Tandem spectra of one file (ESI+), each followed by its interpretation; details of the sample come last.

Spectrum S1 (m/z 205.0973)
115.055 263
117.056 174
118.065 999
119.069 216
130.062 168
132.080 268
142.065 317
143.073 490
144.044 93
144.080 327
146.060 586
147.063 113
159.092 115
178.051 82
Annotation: Tentative: Tryptophan (C11H12N2O2, [M+H]+), NC(Cc1c[nH]c2ccccc12)C(=O)O, or a close isomer. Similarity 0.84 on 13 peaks. RT = 0.7 min.
Peak formulas, by exact mass: 115.055: C9H7+ (C2H6N2O2 lost); 118.065: C8H8N+ (C3H5NO2 lost); 132.080: C9H10N+ (C2H3NO2 lost); 142.065: C10H8N+ (CH5NO2 lost); 143.073: C10H9N+•; 144.080: C10H10N+ (CH3NO2 lost); 146.060: C9H8NO+ (C2H5NO lost); 159.092: C10H11N2+ (CH2O2 lost)

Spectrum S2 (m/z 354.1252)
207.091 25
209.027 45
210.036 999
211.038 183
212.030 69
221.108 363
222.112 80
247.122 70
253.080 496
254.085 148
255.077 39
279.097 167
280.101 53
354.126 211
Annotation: Ion C19H20N3O2S+, likely [M+H]+ of C19H19N3O2S; structure open. Estimated probability 1.00. RT = 2.7 min.
Ranked candidates for C19H19N3O2S [M+H]+: O=C(O)CN1CCN(C2=Nc3ccccc3Sc3ccccc32)CC1 (in silico): 0.21; other: 0.79
Peak formulas, by exact mass: 210.036: C13H8NS+; 221.108: C15H13N2+; 247.122: C17H15N2+; 253.080: C15H13N2S+; 354.126: precursor

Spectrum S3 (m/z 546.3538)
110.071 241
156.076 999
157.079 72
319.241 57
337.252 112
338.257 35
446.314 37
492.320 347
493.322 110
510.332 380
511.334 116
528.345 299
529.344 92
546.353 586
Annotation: His-CA, C30H47N3O6, [M+H]+, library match (level 2). SMILES CC(CCC(=O)NC(Cc1c[nH]cn1)C(=O)O)C1CCC2C3C(O)CC4CC(O)CCC4(C)C3CC(O)C12C. RT = 3.5 min.
Peak formulas, by exact mass: 110.071: C5H8N3+ histidine immonium; 156.076: C6H10N3O2+ (piece *NC(Cc1c[nH]cn1)C(=O)O); 319.241: C24H31+; 337.252: C24H33O+; 446.314: C29H40N3O+; 492.320: C30H42N3O3+ (3 H2O lost); 510.332: C30H44N3O4+ (2 H2O lost); 528.345: C30H46N3O5+ (H2O lost); 546.353: precursor

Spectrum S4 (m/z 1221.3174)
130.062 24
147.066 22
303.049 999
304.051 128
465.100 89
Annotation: No confident match or formula. RT = 1.6 min

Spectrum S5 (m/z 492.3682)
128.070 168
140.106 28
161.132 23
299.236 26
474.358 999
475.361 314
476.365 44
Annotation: Ion C29H50NO5+, likely [M+H]+ of C29H49NO5; structure open. Estimated probability 0.91. RT = 3.0 min.
Peak formulas, by exact mass: 128.070: C6H10NO2+; 474.358: C29H48NO4+ (H2O lost)

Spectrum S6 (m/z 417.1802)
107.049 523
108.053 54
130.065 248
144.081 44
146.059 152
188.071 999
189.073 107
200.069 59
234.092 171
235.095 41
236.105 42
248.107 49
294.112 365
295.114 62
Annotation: Ion C25H25N2O4+, likely [M+H]+ of C25H24N2O4; structure open. Estimated probability 0.99. RT = 2.8 min.
Peak formulas, by exact mass: 107.049: C7H7O+; 130.065: C9H8N+; 144.081: C10H10N+; 146.059: C9H8NO+; 188.071: C11H10NO2+; 200.069: C12H10NO2+; 234.092: C16H12NO+; 248.107: C17H14NO+; 294.112: C18H16NO3+

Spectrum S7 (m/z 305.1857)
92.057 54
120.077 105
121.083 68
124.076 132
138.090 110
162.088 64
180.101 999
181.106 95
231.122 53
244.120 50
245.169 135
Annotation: Composition C17H25N2O3+; not identified further. Estimated probability 0.98. RT = 2.7 min.
Peak formulas, by exact mass: 124.076: C7H10NO+; 138.090: C8H12NO+; 180.101: C10H14NO2+

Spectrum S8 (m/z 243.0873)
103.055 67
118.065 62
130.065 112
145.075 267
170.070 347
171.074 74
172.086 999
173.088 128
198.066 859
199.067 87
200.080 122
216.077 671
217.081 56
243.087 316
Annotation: [M+H]+, C12H10N4O2, Cc1cc2nc3nc(O)nc(O)c3nc2cc1C, lumichrome [level 2]. RT = 2.4 min.
Peak formulas, by exact mass: 103.055: C8H7+; 118.065: C8H8N+; 130.065: C9H8N+; 145.075: C9H9N2+ (C3H2N2O2 lost); 170.070: C10H8N3+ (C2H3NO2 lost); 172.086: C10H10N3+ (C2HNO2 lost); 198.066: C11H8N3O+ (CH3NO lost); 200.080: C11H10N3O+ (HNCO lost); 216.077: C11H10N3O2+ (HCN lost); 243.087: precursor

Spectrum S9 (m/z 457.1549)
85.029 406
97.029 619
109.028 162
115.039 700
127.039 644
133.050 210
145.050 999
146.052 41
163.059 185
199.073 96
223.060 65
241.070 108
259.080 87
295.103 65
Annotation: Composition C17H29O14+; not identified further. Likely class: Organooxygen compounds. Estimated probability 0.97. RT = 3.2 min.
Peak formulas, by exact mass: 97.029: C5H5O2+; 109.028: C6H5O2+; 115.039: C5H7O3+; 127.039: C6H7O3+; 133.050: C5H9O4+; 145.050: C6H9O4+; 163.059: C6H11O5+; 223.060: C11H11O5+; 241.070: C11H13O6+; 259.080: C11H15O7+; 295.103: C11H19O9+

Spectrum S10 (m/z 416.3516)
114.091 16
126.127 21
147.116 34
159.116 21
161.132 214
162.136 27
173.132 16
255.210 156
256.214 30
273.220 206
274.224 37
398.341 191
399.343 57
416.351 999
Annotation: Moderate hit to Tomatidine, CC1CCC2(NC1)OC1CC3C4CCC5CC(O)CCC5(C)C4CCC3(C)C1C2C; C27H45NO2 as [M+H]+. The formula is firmer than the structure. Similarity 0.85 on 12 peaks. RT = 3.2 min.
Peak formulas, by exact mass: 114.091: C6H12NO+; 126.127: C8H16N+; 147.116: C11H15+; 159.116: C12H15+; 161.132: C12H17+; 255.210: C19H27+; 273.220: C19H29O+; 398.341: C27H44NO+ (H2O lost); 416.351: precursor

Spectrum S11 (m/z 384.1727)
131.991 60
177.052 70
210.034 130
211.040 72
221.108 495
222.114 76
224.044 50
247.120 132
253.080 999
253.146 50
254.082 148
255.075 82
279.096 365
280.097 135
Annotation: C21H25N3O2S, seen as [M+H]+. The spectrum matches Quetiapine, OCCOCCN1CCN(C2=Nc3ccccc3Sc3ccccc32)CC1 (MSI level 2). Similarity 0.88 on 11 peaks. RT = 2.9 min.
Peak formulas, by exact mass: 221.108: C15H13N2+; 253.080: C15H13N2S+; 279.096: C17H15N2S+

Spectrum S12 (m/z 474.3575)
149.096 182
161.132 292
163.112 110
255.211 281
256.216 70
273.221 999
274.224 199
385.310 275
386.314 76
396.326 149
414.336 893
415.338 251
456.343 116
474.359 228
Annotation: Composition C29H48NO4+; not identified further. Estimated probability 0.99. RT = 3.1 min.
Peak formulas, by exact mass: 149.096: C10H13O+; 161.132: C12H17+; 163.112: C11H15O+; 255.211: C19H27+; 273.221: C19H29O+; 385.310: C26H41O2+ (C3H7NO2 lost); 396.326: C27H42NO+ (C2H6O3 lost); 414.336: C27H44NO2+ (C2H4O2 lost); 474.359: precursor

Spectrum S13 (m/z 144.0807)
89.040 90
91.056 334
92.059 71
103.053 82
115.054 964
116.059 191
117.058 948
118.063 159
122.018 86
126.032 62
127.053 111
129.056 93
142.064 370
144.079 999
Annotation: Composition C10H10N+; not identified further. Estimated probability 1.00. RT = 0.8 min.
Peak formulas, by exact mass: 115.054: C9H7+ (CH3N lost); 117.058: C8H7N+•; 144.079: precursor

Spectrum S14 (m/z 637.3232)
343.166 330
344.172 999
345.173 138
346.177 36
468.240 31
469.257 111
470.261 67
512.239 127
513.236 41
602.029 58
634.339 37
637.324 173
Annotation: Unassigned. RT = 2.8 min

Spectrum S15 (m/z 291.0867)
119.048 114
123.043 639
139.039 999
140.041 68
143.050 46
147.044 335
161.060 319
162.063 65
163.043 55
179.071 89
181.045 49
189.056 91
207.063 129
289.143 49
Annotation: epicatechin, C15H14O6, [M+H]+, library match (level 2). SMILES Oc1cc(O)cc2c1CC(O)C(c1ccc(O)c(O)c1)O2 The spectrum does not separate it from 3`,4,4`,5,7-Pentahydroxyflavan (Oc1cc(O)c2c(c1)OC(c1ccc(O)c(O)c1)CC2O). RT = 1.0 min.
Peak formulas, by exact mass: 123.043: C7H7O2+; 139.039: C7H7O3+; 147.044: C9H7O2+; 161.060: C10H9O2+; 207.063: C11H11O4+ (C4H4O2 lost)

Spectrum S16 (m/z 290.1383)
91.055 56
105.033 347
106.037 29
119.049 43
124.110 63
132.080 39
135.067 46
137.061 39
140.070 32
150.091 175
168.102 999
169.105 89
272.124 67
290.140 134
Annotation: Neutral formula C16H19NO4 ([M+H]+); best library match Benzoylecgonine, SMILES CN1C2CCC1C(C(=O)O)C(OC(=O)c1ccccc1)C2. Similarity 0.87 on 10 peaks. RT = 1.2 min.
Peak formulas, by exact mass: 91.055: C7H7+; 105.033: C7H5O+ benzoyl; 119.049: C8H7O+; 150.091: C9H12NO+; 168.102: C9H14NO2+ (piece *C1CC2CCC(C1C(=O)O)N2C); 290.140: precursor

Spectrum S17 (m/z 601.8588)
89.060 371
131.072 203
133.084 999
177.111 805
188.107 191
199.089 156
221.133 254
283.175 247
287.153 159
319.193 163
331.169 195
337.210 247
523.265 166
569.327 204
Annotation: No annotation. RT = 3.2 min

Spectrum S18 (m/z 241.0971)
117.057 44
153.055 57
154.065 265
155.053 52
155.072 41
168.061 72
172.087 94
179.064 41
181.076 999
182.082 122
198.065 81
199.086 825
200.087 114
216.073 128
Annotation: Ion C14H13N2O2+, likely [M+H]+ of C14H12N2O2; structure open. Estimated probability 0.98. RT = 2.5 min.
Peak formulas, by exact mass: 154.065: C11H8N+ (C3H5NO2 lost); 181.076: C12H9N2+ (C2H4O2 lost); 182.082: C12H10N2+•; 199.086: C12H11N2O+ (C2H2O lost)

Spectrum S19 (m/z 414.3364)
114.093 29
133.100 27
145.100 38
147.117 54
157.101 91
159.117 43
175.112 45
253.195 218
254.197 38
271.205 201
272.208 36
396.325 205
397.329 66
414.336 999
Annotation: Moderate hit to Solasodine, CC1CCC2(NC1)OC1CC3C4CC=C5CC(O)CCC5(C)C4CCC3(C)C1C2C; C27H43NO2 as [M+H]+. The formula is firmer than the structure. RT = 3.1 min.
Peak formulas, by exact mass: 133.100: C10H13+; 145.100: C11H13+; 147.117: C11H15+; 157.101: C12H13+; 175.112: C12H15O+; 253.195: C19H25+; 271.205: C19H27O+; 396.325: C27H42NO+ (H2O lost); 414.336: precursor

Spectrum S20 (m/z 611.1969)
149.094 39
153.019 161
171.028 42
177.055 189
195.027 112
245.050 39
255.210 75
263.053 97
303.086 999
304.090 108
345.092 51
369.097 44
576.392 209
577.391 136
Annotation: Level 3: C28H34O15 | [M+H]+ | Neohesperidin or isomer | COc1ccc(C2CC(=O)c3c(O)cc(OC4OC(CO)C(O)C(O)C4OC4OC(C)C(O)C(O)C4O)cc3O2)cc1O The isomer Hesperidin (COc1ccc(C2CC(=O)c3c(O)cc(OC4OC(COC5OC(C)C(O)C(O)C5O)C(O)C(O)C4O)cc3O2)cc1O) fits about as well. RT = 2.3 min.
Peak formulas, by exact mass: 153.019: C7H5O4+; 171.028: C7H7O5+; 177.055: C10H9O3+; 263.053: C13H11O6+; 303.086: C16H15O6+; 369.097: C20H17O7+

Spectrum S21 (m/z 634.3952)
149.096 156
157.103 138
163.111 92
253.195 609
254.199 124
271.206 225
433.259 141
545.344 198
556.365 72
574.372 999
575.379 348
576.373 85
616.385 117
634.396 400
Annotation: Ion C35H56NO9+, likely [M+H]+ of C35H55NO9; structure open. Estimated probability 0.97. RT = 3.0 min.
Ranked candidates for C35H55NO9 [M+H]+: CC(=O)OC1CC(C)CNC12OC1CC3C4CC=C5CC(OC6OC(CO)C(O)C(O)C6O)CCC5(C)C4CCC3(C)C1C2C (in silico): 0.19; other: 0.81
Peak formulas, by exact mass: 149.096: C10H13O+; 163.111: C11H15O+; 253.195: C19H25+; 271.206: C19H27O+; 433.259: C25H37O6+; 545.344: C32H49O7+ (C3H7NO2 lost); 556.365: C33H50NO6+ (C2H6O3 lost); 574.372: C33H52NO7+ (C2H4O2 lost); 575.379: C33H53NO7+•; 616.385: C35H54NO8+ (H2O lost); 634.396: precursor

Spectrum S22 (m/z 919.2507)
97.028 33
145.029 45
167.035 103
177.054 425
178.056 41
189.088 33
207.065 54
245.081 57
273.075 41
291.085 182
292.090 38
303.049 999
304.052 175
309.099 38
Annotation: Composition C42H47O23+; not identified further. Estimated probability 1.00. RT = 2.5 min.
Peak formulas, by exact mass: 177.054: C10H9O3+; 207.065: C11H11O4+; 245.081: C14H13O4+; 273.075: C15H13O5+; 291.085: C15H15O6+; 303.049: C15H11O7+

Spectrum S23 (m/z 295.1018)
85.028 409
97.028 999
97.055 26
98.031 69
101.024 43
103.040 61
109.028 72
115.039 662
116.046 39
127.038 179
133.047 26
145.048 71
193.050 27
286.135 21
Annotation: Composition C11H19O9+; not identified further. Estimated probability 1.00. RT = 3.2 min.
Ranked candidates for C11H20O10 [M+H-H2O]+: Vicianose, OC1COC(OCC2OC(O)C(O)C(O)C2O)C(O)C1O: 0.15; O=CC(O)C(O)C(O)COC1OC(CO)C(O)C(O)C1O: 0.03; other: 0.82
Peak formulas, by exact mass: 85.028: C4H5O2+; 97.028: C5H5O2+; 101.024: C4H5O3+; 109.028: C6H5O2+; 115.039: C5H7O3+; 127.038: C6H7O3+

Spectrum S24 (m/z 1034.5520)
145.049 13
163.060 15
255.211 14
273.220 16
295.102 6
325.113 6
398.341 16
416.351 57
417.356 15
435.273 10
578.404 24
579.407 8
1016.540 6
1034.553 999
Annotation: C50H83NO21, [M+H]+: Tomatine or an isomer (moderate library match). CC1CCC2(NC1)OC1CC3C4CCC5CC(OC6OC(CO)C(OC7OC(CO)C(O)C(OC8OCC(O)C(O)C8O)C7OC7OC(CO)C(O)C(O)C7O)C(O)C6O)CCC5(C)C4CCC3(C)C1C2C. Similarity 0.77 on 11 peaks. RT = 3.2 min.
Peak formulas, by exact mass: 145.049: C6H9O4+; 163.060: C6H11O5+; 255.211: C19H27+; 273.220: C19H29O+; 295.102: C11H19O9+; 325.113: C12H21O10+; 398.341: C27H44NO+; 416.351: C27H46NO2+; 435.273: C25H39O6+; 578.404: C33H56NO7+; 1034.553: precursor

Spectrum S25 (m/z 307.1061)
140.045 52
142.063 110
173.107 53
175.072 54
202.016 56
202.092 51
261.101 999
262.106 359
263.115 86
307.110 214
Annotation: Ion C18H15N2O3+, likely [M+H]+ of C18H14N2O3; structure open. Estimated probability 0.91. RT = 2.0 min.
Peak formulas, by exact mass: 261.101: C17H13N2O+ (CH2O2 lost); 307.110: precursor

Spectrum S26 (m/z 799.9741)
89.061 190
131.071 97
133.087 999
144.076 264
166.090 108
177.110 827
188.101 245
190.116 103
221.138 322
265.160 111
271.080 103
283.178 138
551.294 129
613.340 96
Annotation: Unknown. RT = 3.7 min

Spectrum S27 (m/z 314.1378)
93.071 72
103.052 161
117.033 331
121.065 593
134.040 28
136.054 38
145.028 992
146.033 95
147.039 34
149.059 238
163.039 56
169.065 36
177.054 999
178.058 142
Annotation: Level 2: feruloyltyramine | C18H19NO4 | [M+H]+ | COc1cc(C=CC(=O)NCCc2ccc(O)cc2)ccc1O. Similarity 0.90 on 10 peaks. RT = 3.3 min.
Peak formulas, by exact mass: 117.033: C8H5O+; 121.065: C8H9O+ (piece *CCc1ccc(O)cc1); 145.028: C9H5O2+; 149.059: C9H9O2+ (piece *C=Cc1ccc(O)c(OC)c1); 163.039: C9H7O3+ caffeoyl acylium; 177.054: C10H9O3+ feruloyl acylium

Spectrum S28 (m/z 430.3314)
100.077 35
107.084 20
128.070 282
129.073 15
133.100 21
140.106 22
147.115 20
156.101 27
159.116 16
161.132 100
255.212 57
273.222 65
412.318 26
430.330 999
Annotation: Composition C27H44NO3+; not identified further. Estimated probability 1.00. RT = 3.4 min.
Peak formulas, by exact mass: 128.070: C6H10NO2+; 133.100: C10H13+; 140.106: C8H14NO+; 156.101: C8H14NO2+; 159.116: C12H15+; 161.132: C12H17+; 273.222: C19H29O+; 412.318: C27H42NO2+ (H2O lost); 430.330: precursor

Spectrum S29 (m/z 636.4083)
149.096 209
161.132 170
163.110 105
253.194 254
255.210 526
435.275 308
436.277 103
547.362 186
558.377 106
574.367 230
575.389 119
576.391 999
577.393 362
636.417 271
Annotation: Ion C35H58NO9+, likely [M+H]+ of C35H57NO9; structure open. Likely class: Steroids and steroid derivatives. Estimated probability 0.91. RT = 3.0 min.
Ranked candidates for C35H57NO9 [M+H]+: CC(=O)OC1CC(C)CNC12OC1CC3C4CCC5CC(OC6OC(CO)C(O)C(O)C6O)CCC5(C)C4CCC3(C)C1C2C (in silico): 0.19; other: 0.81
Peak formulas, by exact mass: 149.096: C10H13O+; 161.132: C12H17+; 253.194: C19H25+; 255.210: C19H27+; 435.275: C25H39O6+; 547.362: C32H51O7+ (C3H7NO2 lost); 558.377: C33H52NO6+ (C2H6O3 lost); 576.391: C33H54NO7+ (C2H4O2 lost)

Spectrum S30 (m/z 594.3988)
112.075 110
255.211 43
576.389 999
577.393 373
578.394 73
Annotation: Ion C33H56NO8+, likely [M+H]+ of C33H55NO8; structure open. Estimated probability 0.91. RT = 2.3 min.
Ranked candidates for C33H55NO8 [M+H]+: CC1CNC2(OC3CC4C5CCC6CC(OC7OC(CO)C(O)C(O)C7O)CCC6(C)C5CCC4(C)C3C2C)C(O)C1 (in silico): 0.18; other: 0.82
Peak formulas, by exact mass: 112.075: C6H10NO+; 255.211: C19H27+; 576.389: C33H54NO7+ (H2O lost)

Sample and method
Organism: Homo sapiens and Solanum lycopersicum mixture
MS platform: maXis
Preparation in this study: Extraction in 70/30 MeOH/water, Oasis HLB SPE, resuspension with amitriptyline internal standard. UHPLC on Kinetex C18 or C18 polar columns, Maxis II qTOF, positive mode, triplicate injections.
This injection: material: mixture of human serum (NIST SRM 1950), human fecal extracts and tomato seedling extract; extract: 70/30 methanol/water, SPE Oasis HLB; serum percent: 20
Study: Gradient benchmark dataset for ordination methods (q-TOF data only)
